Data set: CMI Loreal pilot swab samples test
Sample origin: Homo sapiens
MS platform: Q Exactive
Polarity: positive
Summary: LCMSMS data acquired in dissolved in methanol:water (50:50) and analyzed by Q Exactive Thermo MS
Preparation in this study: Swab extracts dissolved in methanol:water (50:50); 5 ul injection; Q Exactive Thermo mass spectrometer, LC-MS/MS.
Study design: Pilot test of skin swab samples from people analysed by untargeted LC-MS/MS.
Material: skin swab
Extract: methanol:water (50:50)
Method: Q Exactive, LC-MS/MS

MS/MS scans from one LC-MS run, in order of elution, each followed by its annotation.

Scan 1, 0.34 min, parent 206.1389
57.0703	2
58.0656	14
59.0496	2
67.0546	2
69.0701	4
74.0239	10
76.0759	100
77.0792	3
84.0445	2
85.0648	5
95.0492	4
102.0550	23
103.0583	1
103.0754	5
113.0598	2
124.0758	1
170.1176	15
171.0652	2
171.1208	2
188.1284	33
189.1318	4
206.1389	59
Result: [M+H]+, C9H19NO4, CC(C)(CO)C(O)C(=O)NCCCO, Dexpanthenol [level 2]. Compound class: Fatty Acyls.
Peaks:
m/z 206.1389 C9H20NO4+ (precursor)
m/z 188.1284 C9H18NO3+
m/z 170.1176 C9H16NO2+
m/z 124.0758 C7H10NO+
m/z 113.0598 C6H9O2+
m/z 103.0754 C5H11O2+ (piece *C(O)C(C)(C)CO)
m/z 102.0550 C4H8NO2+ (piece *C(=O)NCCCO)
m/z 95.0492 C6H7O+
m/z 85.0648 C5H9O+
m/z 84.0445 C4H6NO+
m/z 76.0759 C3H10NO+
m/z 74.0239 C2H4NO2+
m/z 69.0701 C5H9+
m/z 67.0546 C5H7+
m/z 59.0496 C3H7O+
m/z 58.0656 C3H8N+
m/z 57.0703 C4H9+

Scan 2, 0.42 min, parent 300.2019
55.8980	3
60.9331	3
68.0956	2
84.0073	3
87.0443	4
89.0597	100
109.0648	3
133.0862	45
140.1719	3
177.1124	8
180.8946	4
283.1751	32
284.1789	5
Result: Hexaethylene glycol, OCCOCCOCCOCCOCCOCCO; C12H26O7, [M+NH4]+. No standard was run. Class: Organooxygen compounds.
Ranked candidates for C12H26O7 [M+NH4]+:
Hexaethylene glycol, OCCOCCOCCOCCOCCOCCO (93%)
something else (7%)
Peaks:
m/z 283.1751 C12H27O7+
m/z 133.0862 C6H13O3+ (piece *CCOCCOCCO)
m/z 89.0597 C4H9O2+ (piece *CCOCCO)
m/z 87.0443 C4H7O2+

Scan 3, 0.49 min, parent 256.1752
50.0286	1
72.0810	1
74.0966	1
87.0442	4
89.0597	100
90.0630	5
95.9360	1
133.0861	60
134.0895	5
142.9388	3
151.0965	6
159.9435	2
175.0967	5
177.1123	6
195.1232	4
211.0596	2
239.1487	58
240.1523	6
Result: pentaethylene glycol, OCCOCCOCCOCCOCCO; C10H22O6, [M+NH4]+. No standard was run. Class: Organooxygen compounds.
Ranked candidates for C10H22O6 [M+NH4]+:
pentaethylene glycol, OCCOCCOCCOCCOCCO (90%)
something else (10%)
Peaks:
m/z 239.1487 C10H23O6+
m/z 195.1232 C8H19O5+ (piece *OCCOCCOCCOCCO)
m/z 177.1123 C8H17O4+ (piece *CCOCCOCCOCCO)
m/z 175.0967 C8H15O4+
m/z 151.0965 C6H15O4+ (piece *OCCOCCOCCO)
m/z 133.0861 C6H13O3+ (piece *CCOCCOCCO)
m/z 89.0597 C4H9O2+ (piece *CCOCCO)

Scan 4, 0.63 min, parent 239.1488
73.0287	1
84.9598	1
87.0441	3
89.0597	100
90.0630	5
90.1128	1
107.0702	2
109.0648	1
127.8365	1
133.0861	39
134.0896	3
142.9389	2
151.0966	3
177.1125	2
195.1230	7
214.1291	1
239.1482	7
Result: Ion formula C10H23O6+; adduct and structure open. Class: Organooxygen compounds.
Peaks:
m/z 239.1482 C10H23O6+ (precursor)
m/z 195.1230 C8H19O5+
m/z 133.0861 C6H13O3+
m/z 89.0597 C4H9O2+

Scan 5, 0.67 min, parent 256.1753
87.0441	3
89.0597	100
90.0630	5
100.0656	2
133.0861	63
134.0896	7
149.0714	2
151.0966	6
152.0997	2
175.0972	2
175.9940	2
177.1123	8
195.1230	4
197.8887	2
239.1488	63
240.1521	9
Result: pentaethylene glycol, OCCOCCOCCOCCOCCO; C10H22O6, [M+NH4]+. No standard was run. Class: Organooxygen compounds.
Ranked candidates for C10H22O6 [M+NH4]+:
pentaethylene glycol, OCCOCCOCCOCCOCCO (91%)
something else (9%)
Peaks:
m/z 239.1488 C10H23O6+
m/z 177.1123 C8H17O4+ (piece *CCOCCOCCOCCO)
m/z 151.0966 C6H15O4+ (piece *OCCOCCOCCO)
m/z 133.0861 C6H13O3+ (piece *CCOCCOCCO)
m/z 89.0597 C4H9O2+ (piece *CCOCCO)

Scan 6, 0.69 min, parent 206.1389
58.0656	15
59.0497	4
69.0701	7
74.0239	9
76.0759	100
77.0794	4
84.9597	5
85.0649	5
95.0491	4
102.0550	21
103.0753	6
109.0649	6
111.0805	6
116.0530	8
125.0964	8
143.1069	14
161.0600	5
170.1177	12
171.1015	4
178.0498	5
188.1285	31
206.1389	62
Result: [M+H]+ of C9H19NO4. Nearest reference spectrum Dexpanthenol, CC(C)(CO)C(O)C(=O)NCCCO; the fit is partial, so an isomer is as likely. (Lipids and lipid-like molecules > Fatty Acyls).
Peaks:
m/z 206.1389 C9H20NO4+ (precursor)
m/z 188.1285 C9H18NO3+
m/z 170.1177 C9H16NO2+
m/z 103.0753 C5H11O2+
m/z 102.0550 C4H8NO2+
m/z 95.0491 C6H7O+
m/z 85.0649 C5H9O+
m/z 76.0759 C3H10NO+
m/z 74.0239 C2H4NO2+
m/z 69.0701 C5H9+
m/z 59.0497 C3H7O+
m/z 58.0656 C3H8N+

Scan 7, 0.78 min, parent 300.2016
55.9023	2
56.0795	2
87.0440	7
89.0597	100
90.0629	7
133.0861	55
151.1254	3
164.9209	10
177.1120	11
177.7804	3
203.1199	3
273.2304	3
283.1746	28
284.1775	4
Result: Hexaethylene glycol, OCCOCCOCCOCCOCCOCCO; C12H26O7, [M+NH4]+. No standard was run. Class: Organooxygen compounds.
Ranked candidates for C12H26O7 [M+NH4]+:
Hexaethylene glycol, OCCOCCOCCOCCOCCOCCO (97%)
something else (3%)
Peaks:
m/z 283.1746 C12H27O7+
m/z 133.0861 C6H13O3+ (piece *CCOCCOCCO)
m/z 89.0597 C4H9O2+ (piece *CCOCCO)
m/z 87.0440 C4H7O2+

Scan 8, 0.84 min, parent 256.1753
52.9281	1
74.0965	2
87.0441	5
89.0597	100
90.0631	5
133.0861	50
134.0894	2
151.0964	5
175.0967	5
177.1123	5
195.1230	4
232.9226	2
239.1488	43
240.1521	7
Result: pentaethylene glycol, OCCOCCOCCOCCOCCO; C10H22O6, [M+NH4]+. No standard was run. Class: Organooxygen compounds.
Ranked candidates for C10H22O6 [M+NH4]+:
pentaethylene glycol, OCCOCCOCCOCCOCCO (91%)
something else (9%)
Peaks:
m/z 239.1488 C10H23O6+
m/z 177.1123 C8H17O4+ (piece *CCOCCOCCOCCO)
m/z 175.0967 C8H15O4+
m/z 151.0964 C6H15O4+ (piece *OCCOCCOCCO)
m/z 133.0861 C6H13O3+ (piece *CCOCCOCCO)
m/z 89.0597 C4H9O2+ (piece *CCOCCO)
m/z 87.0441 C4H7O2+

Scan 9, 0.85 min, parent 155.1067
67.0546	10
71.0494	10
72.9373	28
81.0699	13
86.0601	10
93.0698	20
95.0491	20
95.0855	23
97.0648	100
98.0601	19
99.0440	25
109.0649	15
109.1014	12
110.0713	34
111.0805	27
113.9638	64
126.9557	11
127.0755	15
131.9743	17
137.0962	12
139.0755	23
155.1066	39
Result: Ion C9H15O2+, likely [M+H]+ of C9H14O2; structure open.
Peaks:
m/z 155.1066 C9H15O2+ (precursor)
m/z 139.0755 C8H11O2+
m/z 137.0962 C9H13O+
m/z 127.0755 C7H11O2+
m/z 111.0805 C7H11O+
m/z 109.1014 C8H13+
m/z 109.0649 C7H9O+
m/z 99.0440 C5H7O2+
m/z 97.0648 C6H9O+
m/z 95.0855 C7H11+
m/z 95.0491 C6H7O+
m/z 93.0698 C7H9+
m/z 81.0699 C6H9+
m/z 71.0494 C4H7O+
m/z 67.0546 C5H7+

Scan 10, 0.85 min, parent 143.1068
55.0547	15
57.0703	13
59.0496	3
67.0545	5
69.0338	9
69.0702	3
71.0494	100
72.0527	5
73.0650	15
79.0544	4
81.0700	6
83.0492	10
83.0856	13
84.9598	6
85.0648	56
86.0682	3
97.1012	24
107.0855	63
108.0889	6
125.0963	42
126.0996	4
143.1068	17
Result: Ion formula C8H15O2+; adduct and structure open.
Peaks:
m/z 143.1068 C8H15O2+ (precursor)
m/z 125.0963 C8H13O+
m/z 107.0855 C8H11+
m/z 97.1012 C7H13+
m/z 85.0648 C5H9O+
m/z 83.0856 C6H11+
m/z 83.0492 C5H7O+
m/z 81.0700 C6H9+
m/z 79.0544 C6H7+
m/z 73.0650 C4H9O+
m/z 71.0494 C4H7O+
m/z 69.0338 C4H5O+
m/z 67.0545 C5H7+
m/z 57.0703 C4H9+
m/z 55.0547 C4H7+

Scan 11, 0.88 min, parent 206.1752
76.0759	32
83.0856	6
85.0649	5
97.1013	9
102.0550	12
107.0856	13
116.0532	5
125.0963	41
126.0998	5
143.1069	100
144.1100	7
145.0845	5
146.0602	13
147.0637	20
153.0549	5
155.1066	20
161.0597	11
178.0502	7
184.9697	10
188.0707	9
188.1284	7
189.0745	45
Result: Ion formula C10H24NO3+; adduct and structure open.
Peaks:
m/z 143.1069 C8H15O2+
m/z 125.0963 C8H13O+
m/z 107.0856 C8H11+
m/z 97.1013 C7H13+
m/z 85.0649 C5H9O+
m/z 83.0856 C6H11+

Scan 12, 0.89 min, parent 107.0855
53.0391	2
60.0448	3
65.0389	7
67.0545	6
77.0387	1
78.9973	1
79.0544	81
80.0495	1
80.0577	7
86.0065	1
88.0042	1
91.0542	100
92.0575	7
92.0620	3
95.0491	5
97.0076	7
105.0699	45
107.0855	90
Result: Ion formula C8H11+; adduct and structure open.
Peaks:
m/z 107.0855 C8H11+ (precursor)
m/z 91.0542 C7H7+
m/z 79.0544 C6H7+
m/z 67.0545 C5H7+
m/z 65.0389 C5H5+

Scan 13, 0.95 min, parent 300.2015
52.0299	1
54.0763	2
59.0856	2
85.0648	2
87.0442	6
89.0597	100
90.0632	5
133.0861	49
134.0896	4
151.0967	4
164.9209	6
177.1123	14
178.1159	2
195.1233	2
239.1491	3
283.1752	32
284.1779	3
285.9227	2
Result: Hexaethylene glycol, OCCOCCOCCOCCOCCOCCO; C12H26O7, [M+NH4]+. No standard was run. Class: Organooxygen compounds.
Ranked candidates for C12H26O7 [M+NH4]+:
Hexaethylene glycol, OCCOCCOCCOCCOCCOCCO (93%)
something else (7%)
Peaks:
m/z 283.1752 C12H27O7+
m/z 133.0861 C6H13O3+ (piece *CCOCCOCCO)
m/z 89.0597 C4H9O2+ (piece *CCOCCO)
m/z 87.0442 C4H7O2+

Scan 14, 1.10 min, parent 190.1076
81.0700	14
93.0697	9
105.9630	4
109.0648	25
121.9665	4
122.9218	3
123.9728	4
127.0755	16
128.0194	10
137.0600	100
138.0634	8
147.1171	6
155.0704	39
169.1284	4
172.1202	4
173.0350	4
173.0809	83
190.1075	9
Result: Ion C8H16NO4+, likely [M+NH4]+ of C8H12O4; structure open.
Peaks:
m/z 190.1075 C8H16NO4+ (precursor)
m/z 173.0809 C8H13O4+
m/z 155.0704 C8H11O3+
m/z 137.0600 C8H9O2+
m/z 127.0755 C7H11O2+
m/z 109.0648 C7H9O+
m/z 93.0697 C7H9+
m/z 81.0700 C6H9+

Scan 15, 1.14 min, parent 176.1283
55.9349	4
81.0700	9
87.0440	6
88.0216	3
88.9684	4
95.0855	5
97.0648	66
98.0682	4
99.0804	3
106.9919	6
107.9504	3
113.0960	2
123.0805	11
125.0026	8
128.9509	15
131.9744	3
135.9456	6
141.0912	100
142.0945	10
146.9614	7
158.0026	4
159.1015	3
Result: Ion C8H18NO3+, likely [M+NH4]+ of C8H14O3; structure open.
Ranked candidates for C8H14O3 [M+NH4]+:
5-ethyl-5-[(1R)-1-hydroxyethyl]oxolan-2-one, CCC1(C(C)O)CCC(=O)O1 (5%)
4-ethyl-5-oxohexanoic acid, CCC(CCC(=O)O)C(C)=O (5%)
6-(1-hydroxyethyl)-5-methyloxan-2-one, CC(O)C1OC(=O)CCC1C (4%)
something else (86%)
Peaks:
m/z 141.0912 C8H13O2+
m/z 123.0805 C8H11O+
m/z 97.0648 C6H9O+
m/z 95.0855 C7H11+
m/z 87.0440 C4H7O2+
m/z 81.0700 C6H9+

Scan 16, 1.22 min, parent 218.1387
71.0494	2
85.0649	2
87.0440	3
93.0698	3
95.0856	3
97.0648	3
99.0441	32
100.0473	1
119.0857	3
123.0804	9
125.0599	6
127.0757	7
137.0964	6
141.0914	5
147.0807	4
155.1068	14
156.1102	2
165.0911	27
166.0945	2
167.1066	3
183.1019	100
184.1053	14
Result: Ion C10H20NO4+, likely [M+NH4]+ of C10H16O4; structure open.
Ranked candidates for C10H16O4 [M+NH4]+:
6,9-dioxo-decanoic acid, CC(=O)CCC(=O)CCCCC(=O)O (18%)
something else (82%)
Peaks:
m/z 183.1019 C10H15O3+
m/z 165.0911 C10H13O2+
m/z 155.1068 C9H15O2+
m/z 141.0914 C8H13O2+
m/z 137.0964 C9H13O+
m/z 127.0757 C7H11O2+
m/z 125.0599 C7H9O2+
m/z 123.0804 C8H11O+
m/z 99.0441 C5H7O2+

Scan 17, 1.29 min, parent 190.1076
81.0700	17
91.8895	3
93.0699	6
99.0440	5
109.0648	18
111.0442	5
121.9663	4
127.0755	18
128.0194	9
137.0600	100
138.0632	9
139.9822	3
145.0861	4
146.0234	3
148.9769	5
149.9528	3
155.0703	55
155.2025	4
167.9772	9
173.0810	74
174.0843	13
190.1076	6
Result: Ion C8H16NO4+, likely [M+NH4]+ of C8H12O4; structure open.
Peaks:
m/z 190.1076 C8H16NO4+ (precursor)
m/z 173.0810 C8H13O4+
m/z 155.0703 C8H11O3+
m/z 137.0600 C8H9O2+
m/z 127.0755 C7H11O2+
m/z 111.0442 C6H7O2+
m/z 109.0648 C7H9O+
m/z 99.0440 C5H7O2+
m/z 93.0699 C7H9+
m/z 81.0700 C6H9+

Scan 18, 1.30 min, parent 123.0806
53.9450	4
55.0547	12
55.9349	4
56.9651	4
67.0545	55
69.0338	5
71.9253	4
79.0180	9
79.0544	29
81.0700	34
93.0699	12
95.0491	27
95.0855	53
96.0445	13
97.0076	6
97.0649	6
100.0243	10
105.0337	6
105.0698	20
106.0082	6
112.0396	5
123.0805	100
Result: Ion formula C8H11O+; adduct and structure open.
Peaks:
m/z 123.0805 C8H11O+ (precursor)
m/z 105.0698 C8H9+
m/z 97.0649 C6H9O+
m/z 95.0855 C7H11+
m/z 95.0491 C6H7O+
m/z 93.0699 C7H9+
m/z 81.0700 C6H9+
m/z 79.0544 C6H7+
m/z 79.0180 C5H3O+
m/z 69.0338 C4H5O+
m/z 67.0545 C5H7+
m/z 55.0547 C4H7+

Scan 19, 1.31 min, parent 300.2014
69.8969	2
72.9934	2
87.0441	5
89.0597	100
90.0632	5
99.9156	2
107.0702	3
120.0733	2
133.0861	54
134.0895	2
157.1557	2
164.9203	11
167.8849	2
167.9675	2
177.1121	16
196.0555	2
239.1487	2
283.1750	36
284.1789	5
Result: Hexaethylene glycol, OCCOCCOCCOCCOCCOCCO; C12H26O7, [M+NH4]+. No standard was run. Class: Organooxygen compounds.
Ranked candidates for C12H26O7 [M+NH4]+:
Hexaethylene glycol, OCCOCCOCCOCCOCCOCCO (97%)
something else (3%)
Peaks:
m/z 283.1750 C12H27O7+
m/z 133.0861 C6H13O3+ (piece *CCOCCOCCO)
m/z 89.0597 C4H9O2+ (piece *CCOCCO)
m/z 87.0441 C4H7O2+

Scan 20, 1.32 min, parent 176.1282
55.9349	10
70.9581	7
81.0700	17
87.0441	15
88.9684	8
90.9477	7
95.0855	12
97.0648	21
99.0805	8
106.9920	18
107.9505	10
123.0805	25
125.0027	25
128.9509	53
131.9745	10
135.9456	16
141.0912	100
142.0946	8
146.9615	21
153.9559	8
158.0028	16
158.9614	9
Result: Ion C8H18NO3+, likely [M+NH4]+ of C8H14O3; structure open.
Ranked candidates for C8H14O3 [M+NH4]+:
5-ethyl-5-[(1R)-1-hydroxyethyl]oxolan-2-one, CCC1(C(C)O)CCC(=O)O1 (5%)
4-ethyl-5-oxohexanoic acid, CCC(CCC(=O)O)C(C)=O (5%)
6-(1-hydroxyethyl)-5-methyloxan-2-one, CC(O)C1OC(=O)CCC1C (4%)
something else (86%)
Peaks:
m/z 141.0912 C8H13O2+
m/z 123.0805 C8H11O+
m/z 99.0805 C6H11O+
m/z 97.0648 C6H9O+
m/z 95.0855 C7H11+
m/z 87.0441 C4H7O2+
m/z 81.0700 C6H9+

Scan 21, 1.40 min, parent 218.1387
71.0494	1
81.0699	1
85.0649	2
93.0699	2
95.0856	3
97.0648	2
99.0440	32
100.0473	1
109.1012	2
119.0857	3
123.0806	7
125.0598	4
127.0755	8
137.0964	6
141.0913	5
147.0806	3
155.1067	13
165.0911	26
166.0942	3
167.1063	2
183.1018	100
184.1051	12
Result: Ion C10H20NO4+, likely [M+NH4]+ of C10H16O4; structure open.
Ranked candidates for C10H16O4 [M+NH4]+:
6,9-dioxo-decanoic acid, CC(=O)CCC(=O)CCCCC(=O)O (18%)
something else (82%)
Peaks:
m/z 183.1018 C10H15O3+
m/z 165.0911 C10H13O2+
m/z 155.1067 C9H15O2+
m/z 141.0913 C8H13O2+
m/z 137.0964 C9H13O+
m/z 127.0755 C7H11O2+
m/z 125.0598 C7H9O2+
m/z 123.0806 C8H11O+
m/z 99.0440 C5H7O2+

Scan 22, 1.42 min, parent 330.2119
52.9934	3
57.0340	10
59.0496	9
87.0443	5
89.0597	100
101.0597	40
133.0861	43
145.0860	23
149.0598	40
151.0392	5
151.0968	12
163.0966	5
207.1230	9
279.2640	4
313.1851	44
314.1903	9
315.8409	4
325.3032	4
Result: Ion C13H32NO8+, likely [M+NH4]+ of C13H28O8; structure open. Class: Glycerolipids.
Ranked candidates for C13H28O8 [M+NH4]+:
OCCOCCOCCOCC(O)COCCOCCO (in silico) (7%)
OCCOCCOCCOCCOCC(O)COCCO (in silico) (4%)
pentaerythritol ethoxylate (3/4 EO/OH), OCCOCC(COCCO)(COCCO)COCCO (3%)
something else (86%)
Peaks:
m/z 313.1851 C13H29O8+
m/z 163.0966 C7H15O4+
m/z 151.0968 C6H15O4+
m/z 151.0392 C8H7O3+
m/z 149.0598 C9H9O2+
m/z 145.0860 C7H13O3+
m/z 133.0861 C6H13O3+
m/z 101.0597 C5H9O2+
m/z 89.0597 C4H9O2+
m/z 87.0443 C4H7O2+
m/z 59.0496 C3H7O+
m/z 57.0340 C3H5O+

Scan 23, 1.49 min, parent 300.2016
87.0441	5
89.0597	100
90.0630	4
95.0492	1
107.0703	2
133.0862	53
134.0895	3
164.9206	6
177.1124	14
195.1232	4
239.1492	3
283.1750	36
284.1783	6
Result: Hexaethylene glycol, OCCOCCOCCOCCOCCOCCO; C12H26O7, [M+NH4]+. No standard was run. Class: Organooxygen compounds.
Ranked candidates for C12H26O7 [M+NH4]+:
Hexaethylene glycol, OCCOCCOCCOCCOCCOCCO (94%)
something else (6%)
Peaks:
m/z 283.1750 C12H27O7+
m/z 133.0862 C6H13O3+ (piece *CCOCCOCCO)
m/z 89.0597 C4H9O2+ (piece *CCOCCO)
m/z 87.0441 C4H7O2+

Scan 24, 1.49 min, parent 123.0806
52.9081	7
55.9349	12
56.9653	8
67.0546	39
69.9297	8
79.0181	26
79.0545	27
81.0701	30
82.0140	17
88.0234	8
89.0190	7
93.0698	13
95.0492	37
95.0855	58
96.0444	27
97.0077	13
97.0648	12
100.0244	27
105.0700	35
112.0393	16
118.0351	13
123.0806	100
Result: Ion formula C8H11O+; adduct and structure open. Possibly formed in the source.
Peaks:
m/z 123.0806 C8H11O+ (precursor)
m/z 105.0700 C8H9+
m/z 97.0648 C6H9O+
m/z 95.0855 C7H11+
m/z 95.0492 C6H7O+
m/z 93.0698 C7H9+
m/z 81.0701 C6H9+
m/z 79.0545 C6H7+
m/z 79.0181 C5H3O+
m/z 67.0546 C5H7+

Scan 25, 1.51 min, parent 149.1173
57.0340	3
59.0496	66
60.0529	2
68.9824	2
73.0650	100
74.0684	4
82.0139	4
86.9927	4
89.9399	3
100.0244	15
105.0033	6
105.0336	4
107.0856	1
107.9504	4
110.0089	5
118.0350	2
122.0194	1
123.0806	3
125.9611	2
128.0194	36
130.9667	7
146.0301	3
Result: Ion C7H17O3+, likely [M+H]+ of C7H16O3; structure open. Class: Organooxygen compounds.
Peaks:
m/z 73.0650 C4H9O+
m/z 59.0496 C3H7O+
